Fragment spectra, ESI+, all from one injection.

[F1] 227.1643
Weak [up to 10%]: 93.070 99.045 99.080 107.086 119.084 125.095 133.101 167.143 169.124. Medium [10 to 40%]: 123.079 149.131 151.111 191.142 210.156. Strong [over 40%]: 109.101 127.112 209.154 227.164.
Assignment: Ion formula C13H23O3+; adduct and structure open. (p = 1.00). It comes off at 166 s.
Peak assignments: 93.070 C7H9+; 99.080 C6H11O+; 107.086 C8H11+; 109.101 C8H13+; 125.095 C8H13O+; 127.112 C8H15O+; 133.101 C10H13+ (loss of C3H10O3); 151.111 C10H15O+ (loss of C3H8O2); 167.143 C11H19O+ (loss of C2H4O2); 191.142 C13H19O+ (loss of 2 H2O); 209.154 C13H21O2+ (loss of H2O); 227.164 precursor

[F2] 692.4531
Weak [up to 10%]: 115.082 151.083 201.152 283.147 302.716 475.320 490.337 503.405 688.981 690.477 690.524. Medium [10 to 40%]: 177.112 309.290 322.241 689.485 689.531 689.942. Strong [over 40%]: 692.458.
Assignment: Level 4: C35H67NO10P+. It comes off at 545 s.
Peak assignments: 201.152 C14H19N+•; 283.147 C22H19+; 475.320 C25H48O6P+

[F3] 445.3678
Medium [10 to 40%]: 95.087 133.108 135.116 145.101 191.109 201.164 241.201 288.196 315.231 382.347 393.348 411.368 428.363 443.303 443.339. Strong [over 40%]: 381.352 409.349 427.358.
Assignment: Ion formula C29H49O3+; adduct and structure open. (p = 0.94). It comes off at 487 s.
Peak assignments: 135.116 C10H15+; 145.101 C11H13+; 201.164 C15H21+; 315.231 C21H31O2+; 381.352 C28H45+ (loss of CH2O2 + H2O); 427.358 C29H47O2+ (loss of H2O)
Ranked candidates for C29H48O3 [M+H]+: 23-methylergosta-7, 22-diene-3beta, 5alpha, 6beta-triol, CC(=CC(C)C1CCC2C3=CC(O)C4(O)CC(O)CCC4(C)C3CCC21C)C(C)C(C)C: 0.13; CCC(CCC(C)C1CCC2C3=C(CCC21C)C1(C)CCC(O)CC12OC2C3O)C(C)C: 0.09; 24-ethylcholesta-7,22E-diene-3beta,5alpha,6beta-triol, CCC(C=CC(C)C1CCC2C3=CC(O)C4(O)CC(O)CCC4(C)C3CCC21C)C(C)C: 0.07; not listed: 0.71

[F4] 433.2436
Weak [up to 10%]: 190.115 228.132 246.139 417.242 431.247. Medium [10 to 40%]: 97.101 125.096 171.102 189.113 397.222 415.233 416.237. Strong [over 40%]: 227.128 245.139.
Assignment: Tentative composition C21H37O9+. It comes off at 249 s.
Peak assignments: 97.101 C7H13+; 125.096 C8H13O+; 171.102 C9H15O3+; 189.113 C9H17O4+; 227.128 C12H19O4+; 245.139 C12H21O5+; 397.222 C21H33O7+ (loss of 2 H2O); 415.233 C21H35O8+ (loss of H2O)

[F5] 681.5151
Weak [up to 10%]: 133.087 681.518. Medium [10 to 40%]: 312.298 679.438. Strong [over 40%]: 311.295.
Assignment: C36H73O11+; most likely C36H72O11 as [M+H]+. No structure assigned. (p = 0.99). It comes off at 474 s.
Peak assignments: 133.087 C6H13O3+; 311.295 C20H39O2+; 681.518 precursor
Ranked candidates for C36H72O11 [M+H]+: CCCCCCCCCCCCCCCCCC(=O)OCCOCCOCCOCCOCCOCCOCCOCCOCCO: 0.47; not listed: 0.53

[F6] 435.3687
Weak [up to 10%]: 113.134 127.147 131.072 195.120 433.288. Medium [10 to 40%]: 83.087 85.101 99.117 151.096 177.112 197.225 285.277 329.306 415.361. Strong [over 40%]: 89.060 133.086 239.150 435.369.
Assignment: C24H51O6+; most likely C24H50O6 as [M+H]+. No structure assigned. (p = 0.95). It comes off at 429 s.
Peak assignments: 85.101 C6H13+; 99.117 C7H15+; 127.147 C9H19+; 151.096 C6H15O4+; 197.225 C14H29+; 435.369 precursor
Ranked candidates for C24H50O6 [M+H]+: CCCCCCCCCCCCCCOCCOCCOCCOCCOCCO: 0.47; not listed: 0.53

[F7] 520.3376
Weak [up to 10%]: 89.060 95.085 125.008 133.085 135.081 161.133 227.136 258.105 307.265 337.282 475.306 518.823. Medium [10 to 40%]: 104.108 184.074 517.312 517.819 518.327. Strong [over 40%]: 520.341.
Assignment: Lipid: LPC 18:2 (C26H50NO7P, [M+H]+). It comes off at 350 s.
Peak assignments: 95.085 C7H11+; 135.081 C9H11O+; 161.133 C12H17+; 184.074 C5H15NO4P+; 520.341 precursor

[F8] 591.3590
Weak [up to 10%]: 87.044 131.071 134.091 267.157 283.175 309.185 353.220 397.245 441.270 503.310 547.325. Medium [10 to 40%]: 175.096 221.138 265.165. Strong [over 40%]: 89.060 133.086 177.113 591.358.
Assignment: Best structure, with high confidence: HO-PEG13-OH, OCCOCCOCCOCCOCCOCCOCCOCCOCCOCCOCCOCCOCCO (C26H54O14, [M+H]+). (p = 0.91). It comes off at 167 s.
Peak assignments: 87.044 C4H7O2+; 89.060 C4H9O2+; 131.071 C6H11O3+; 133.086 C6H13O3+; 175.096 C8H15O4+; 221.138 C10H21O5+; 265.165 C12H25O6+; 283.175 C12H27O7+; 309.185 C21H25O2+; 441.270 C20H41O10+; 591.358 precursor
Ranked candidates for C26H54O14 [M+H]+: HO-PEG13-OH, OCCOCCOCCOCCOCCOCCOCCOCCOCCOCCOCCOCCOCCO: 0.91; not listed: 0.09

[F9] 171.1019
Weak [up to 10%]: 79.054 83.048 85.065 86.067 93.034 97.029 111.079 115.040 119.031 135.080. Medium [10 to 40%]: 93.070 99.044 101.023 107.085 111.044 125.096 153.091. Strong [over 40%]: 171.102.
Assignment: Ion formula C9H15O3+; adduct and structure open. (p = 1.00). It comes off at 233 s.
Peak assignments: 79.054 C6H7+ (loss of C3H8O3); 85.065 C5H9O+ (loss of C4H6O2); 93.034 C6H5O+ (loss of C3H10O2); 93.070 C7H9+ (loss of C2H6O3); 97.029 C5H5O2+ (loss of C4H10O); 99.044 C5H7O2+ (loss of C4H8O); 101.023 C4H5O3+ (loss of C5H10); 107.085 C8H11+ (loss of CH2O2 + H2O); 111.044 C6H7O2+ (loss of C3H8O); 111.079 C7H11O+ (loss of C2H4O2); 115.040 C5H7O3+ (loss of C4H8); 125.096 C8H13O+ (loss of CH2O2); 135.080 C9H11O+ (loss of 2 H2O); 153.091 C9H13O2+ (loss of H2O); 171.102 precursor

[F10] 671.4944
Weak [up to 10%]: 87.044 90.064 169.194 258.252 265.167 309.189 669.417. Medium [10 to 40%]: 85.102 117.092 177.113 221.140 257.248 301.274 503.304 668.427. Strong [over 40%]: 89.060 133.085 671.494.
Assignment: C34H71O12+; most likely C34H70O12 as [M+H]+. No structure assigned. (p = 0.93). It comes off at 383 s.
Peak assignments: 85.102 C6H13+; 87.044 C4H7O2+; 89.060 C4H9O2+; 117.092 C6H13O2+; 133.085 C6H13O3+; 257.248 C16H33O2+; 301.274 C18H37O3+; 309.189 C14H29O7+; 503.304 C22H47O12+; 671.494 precursor
Ranked candidates for C34H70O12 [M+H]+: CCCCCCCCCCCCOCCOCCOCCOCCOCCOCCOCCOCCOCCOCCOCCO: 0.45; not listed: 0.55

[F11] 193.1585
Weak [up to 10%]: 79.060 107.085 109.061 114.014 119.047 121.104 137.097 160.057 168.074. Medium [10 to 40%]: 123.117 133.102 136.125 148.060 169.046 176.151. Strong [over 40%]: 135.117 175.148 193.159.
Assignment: Ion formula C13H21O+; adduct and structure open. (p = 0.98). It comes off at 223 s.
Peak assignments: 107.085 C8H11+ (loss of C5H10O); 123.117 C9H15+ (loss of C4H6O); 135.117 C10H15+ (loss of C3H6O); 175.148 C13H19+ (loss of H2O); 193.159 precursor
Ranked candidates for C13H20O [M+H]+: Ionone, CC(=O)C=CC1C(C)=CCCC1(C)C: 0.44; 1-(3-methyl-6-prop-1-en-2-ylcyclohex-2-en-1-yl)propan-2-one, C=C(C)C1CCC(C)=CC1CC(C)=O: 0.05; not listed: 0.51

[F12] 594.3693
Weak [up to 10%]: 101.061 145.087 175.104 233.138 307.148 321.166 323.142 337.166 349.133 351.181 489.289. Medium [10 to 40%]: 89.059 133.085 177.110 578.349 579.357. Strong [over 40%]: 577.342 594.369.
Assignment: C25H56NO14+; most likely C25H52O14 as [M+NH4]+. No structure assigned. (p = 0.91). It comes off at 156 s.
Peak assignments: 89.059 C4H9O2+; 133.085 C6H13O3+; 233.138 C11H21O5+; 349.133 C11H25O12+; 489.289 C21H45O12+; 577.342 C25H53O14+ (loss of NH3); 594.369 precursor
Ranked candidates for C25H52O14 [M+NH4]+: OCCOCCOCCOCCOCCOCCOCC(O)COCCOCCOCCOCCOCCO (in silico): 0.06; OCCOCCOCCOCCOCCOCCOCCOCC(O)COCCOCCOCCOCCO (in silico): 0.04; not listed: 0.90

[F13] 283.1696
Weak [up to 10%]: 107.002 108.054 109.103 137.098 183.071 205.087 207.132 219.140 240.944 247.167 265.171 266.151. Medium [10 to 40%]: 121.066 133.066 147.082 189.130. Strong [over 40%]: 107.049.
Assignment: Ion formula C19H23O2+; adduct and structure open. (p = 0.94). It comes off at 207 s.
Peak assignments: 107.049 C7H7O+

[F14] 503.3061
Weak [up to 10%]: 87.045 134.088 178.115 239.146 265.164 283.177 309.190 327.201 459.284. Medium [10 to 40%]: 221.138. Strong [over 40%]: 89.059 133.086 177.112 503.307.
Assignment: Tentative: undecaethylene glycol (C22H46O12, [M+H]+), C(COCCOCCOCCOCCOCCOCCOCCOCCOCCO)OCCO, or a close isomer. It comes off at 157 s.
Peak assignments: 87.045 C4H7O2+; 89.059 C4H9O2+; 133.086 C6H13O3+; 177.112 C8H17O4+; 221.138 C10H21O5+; 265.164 C12H25O6+; 327.201 C14H31O8+; 503.307 precursor

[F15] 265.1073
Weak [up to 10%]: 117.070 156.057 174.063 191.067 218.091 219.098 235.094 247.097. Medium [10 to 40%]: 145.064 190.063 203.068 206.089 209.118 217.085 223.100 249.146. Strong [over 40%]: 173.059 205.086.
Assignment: Ion formula C14H17O5+; adduct and structure open. (p = 1.00). It comes off at 176 s.
Peak assignments: 117.070 C9H9+; 145.064 C10H9O+; 173.059 C11H9O2+ (loss of C3H8O3); 190.063 C11H10O3+•; 205.086 C12H13O3+ (loss of C2H4O2); 217.085 C13H13O3+ (loss of CH4O2); 247.097 C14H15O4+ (loss of H2O)

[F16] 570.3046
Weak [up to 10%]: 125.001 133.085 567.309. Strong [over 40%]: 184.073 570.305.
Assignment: Unassigned. It comes off at 205 s.

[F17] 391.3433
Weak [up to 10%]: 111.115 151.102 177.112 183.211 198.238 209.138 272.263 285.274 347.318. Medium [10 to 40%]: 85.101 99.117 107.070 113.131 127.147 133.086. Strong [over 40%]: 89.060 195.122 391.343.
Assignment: C22H47O5+; most likely C22H46O5 as [M+H]+. No structure assigned. (p = 0.96). It comes off at 430 s.
Peak assignments: 85.101 C6H13+; 99.117 C7H15+; 107.070 C4H11O3+; 127.147 C9H19+; 195.122 C8H19O5+; 209.138 C9H21O5+; 391.343 precursor
Ranked candidates for C22H46O5 [M+H]+: 2-[2-[2-(2-tetradecoxyethoxy)ethoxy]ethoxy]ethanol, CCCCCCCCCCCCCCOCCOCCOCCOCCO: 0.48; not listed: 0.52

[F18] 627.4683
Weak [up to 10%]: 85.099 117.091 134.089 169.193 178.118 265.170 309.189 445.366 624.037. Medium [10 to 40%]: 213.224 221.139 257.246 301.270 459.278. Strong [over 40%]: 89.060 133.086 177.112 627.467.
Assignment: C32H67O11+; most likely C32H66O11 as [M+H]+. No structure assigned. (p = 0.96). It comes off at 384 s.
Peak assignments: 89.060 C4H9O2+; 117.091 C6H13O2+; 133.086 C6H13O3+; 177.112 C8H17O4+; 257.246 C16H33O2+; 459.278 C20H43O11+; 627.467 precursor
Ranked candidates for C32H66O11 [M+H]+: CCCCCCCCCCCCOCCOCCOCCOCCOCCOCCOCCOCCOCCOCCO: 0.46; not listed: 0.54

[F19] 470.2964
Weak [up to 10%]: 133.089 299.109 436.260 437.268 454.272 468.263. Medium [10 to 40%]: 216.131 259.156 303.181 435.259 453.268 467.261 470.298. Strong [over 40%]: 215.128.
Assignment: C21H44NO10+; most likely C21H40O10 as [M+NH4]+. No structure assigned. (p = 0.94). It comes off at 214 s.
Peak assignments: 215.128 C11H19O4+; 435.259 C21H39O9+ (loss of H2O + NH3); 453.268 C21H41O10+ (loss of NH3); 470.298 precursor
Ranked candidates for C21H40O10 [M+NH4]+: O=C(O)CCCCCCCC(=O)OCCOCCOCCOCCOCCOCCO (in silico): 0.17; not listed: 0.83

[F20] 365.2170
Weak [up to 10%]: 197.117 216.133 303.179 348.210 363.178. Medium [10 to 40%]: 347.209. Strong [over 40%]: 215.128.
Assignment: Ion formula C17H33O8+; adduct and structure open. This ion alone may not settle the call. (p = 0.96). It comes off at 205 s.
Peak assignments: 197.117 C11H17O3+; 215.128 C11H19O4+; 303.179 C15H27O6+ (loss of C2H6O2)

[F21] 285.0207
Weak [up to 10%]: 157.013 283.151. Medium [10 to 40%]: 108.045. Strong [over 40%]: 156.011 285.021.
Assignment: Best structure, with high confidence: Sulfachloropyridazine, Nc1ccc(S(=O)(=O)Nc2ccc(Cl)nn2)cc1 (C10H9ClN4O2S, [M+H]+). (p = 0.90). It comes off at 148 s.
Peak assignments: 156.011 C6H6NO2S+; 285.021 precursor
Ranked candidates for C10H9ClN4O2S [M+H]+: Sulfachloropyridazine, Nc1ccc(S(=O)(=O)Nc2ccc(Cl)nn2)cc1: 0.90; Sulfaclozine, Nc1ccc(S(=O)(=O)Nc2cncc(Cl)n2)cc1: 0.04; not listed: 0.06

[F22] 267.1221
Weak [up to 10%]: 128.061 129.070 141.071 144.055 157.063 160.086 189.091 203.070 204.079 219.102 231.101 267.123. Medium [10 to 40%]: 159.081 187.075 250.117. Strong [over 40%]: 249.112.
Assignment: Ion formula C14H19O5+; adduct and structure open. (p = 1.00). It comes off at 153 s.
Peak assignments: 129.070 C10H9+; 159.081 C11H11O+; 187.075 C12H11O2+ (loss of C2H8O3); 189.091 C12H13O2+ (loss of C2H6O3); 203.070 C12H11O3+ (loss of C2H8O2); 219.102 C13H15O3+ (loss of CH4O2); 231.101 C14H15O3+ (loss of 2 H2O); 249.112 C14H17O4+ (loss of H2O); 267.123 precursor

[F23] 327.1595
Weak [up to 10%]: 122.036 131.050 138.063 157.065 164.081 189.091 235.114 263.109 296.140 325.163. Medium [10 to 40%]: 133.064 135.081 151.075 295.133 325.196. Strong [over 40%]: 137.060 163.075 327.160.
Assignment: Ion formula C20H23O4+; adduct and structure open. (p = 1.00). It comes off at 170 s.
Peak assignments: 131.050 C9H7O+; 133.064 C9H9O+; 135.081 C9H11O+; 137.060 C8H9O2+; 151.075 C9H11O2+; 157.065 C11H9O+; 163.075 C10H11O2+; 189.091 C12H13O2+; 295.133 C19H19O3+ (loss of CH4O); 327.160 precursor

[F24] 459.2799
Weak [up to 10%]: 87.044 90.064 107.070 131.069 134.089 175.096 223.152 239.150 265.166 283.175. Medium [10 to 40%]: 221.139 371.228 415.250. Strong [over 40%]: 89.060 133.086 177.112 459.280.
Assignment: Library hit: decaethylene glycol; C20H42O11; [M+H]+; OCCOCCOCCOCCOCCOCCOCCOCCOCCOCCO. It comes off at 150 s.
Peak assignments: 87.044 C4H7O2+; 89.060 C4H9O2+; 107.070 C4H11O3+; 133.086 C6H13O3+; 175.096 C8H15O4+; 177.112 C8H17O4+; 283.175 C12H27O7+; 371.228 C16H35O9+ (loss of C4H8O2); 459.280 precursor

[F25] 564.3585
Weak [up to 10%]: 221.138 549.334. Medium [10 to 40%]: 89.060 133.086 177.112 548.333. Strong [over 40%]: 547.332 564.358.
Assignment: [M+NH4]+ of C24H50O13. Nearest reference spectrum dodecaethylene glycol, O(CCOCCO)CCOCCOCCOCCOCCOCCOCCOCCOCCOCCO; the fit is partial, so an isomer is as likely. It comes off at 162 s.
Peak assignments: 89.060 C4H9O2+; 133.086 C6H13O3+; 177.112 C8H17O4+; 221.138 C10H21O5+; 547.332 C24H51O13+ (loss of NH3); 564.358 precursor

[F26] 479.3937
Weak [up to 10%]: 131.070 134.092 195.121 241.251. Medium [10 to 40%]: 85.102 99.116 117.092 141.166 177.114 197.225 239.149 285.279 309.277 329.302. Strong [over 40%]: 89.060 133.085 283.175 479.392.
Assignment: C26H55O7+; most likely C26H54O7 as [M+H]+. No structure assigned. (p = 0.97). It comes off at 428 s.
Peak assignments: 117.092 C6H13O2+; 131.070 C6H11O3+; 197.225 C14H29+; 239.149 C10H23O6+; 283.175 C12H27O7+; 285.279 C18H37O2+; 479.392 precursor
Ranked candidates for C26H54O7 [M+H]+: 3,6,9,12,15,18-Hexaoxadotriacontan-1-ol, CCCCCCCCCCCCCCOCCOCCOCCOCCOCCOCCO: 0.47; not listed: 0.53

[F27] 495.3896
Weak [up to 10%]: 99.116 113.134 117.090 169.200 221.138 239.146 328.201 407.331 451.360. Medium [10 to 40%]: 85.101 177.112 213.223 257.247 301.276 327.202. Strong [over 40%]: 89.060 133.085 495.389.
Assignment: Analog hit: Laureth-5 | CCCCCCCCCCCCOCCOCCOCCOCCOCCO | [M+H]+ | delta +88.0524 | +C4H8O2. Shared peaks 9, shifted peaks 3. That gives C26H54O8 ([M+H]+). Treat the relationship as a lead only. It comes off at 387 s.
Peak assignments: 85.101 C6H13+; 89.060 C4H9O2+; 117.090 C6H13O2+; 133.085 C6H13O3+; 177.112 C8H17O4+; 221.138 C10H21O5+; 257.247 C16H33O2+; 327.202 C14H31O8+; 495.389 precursor
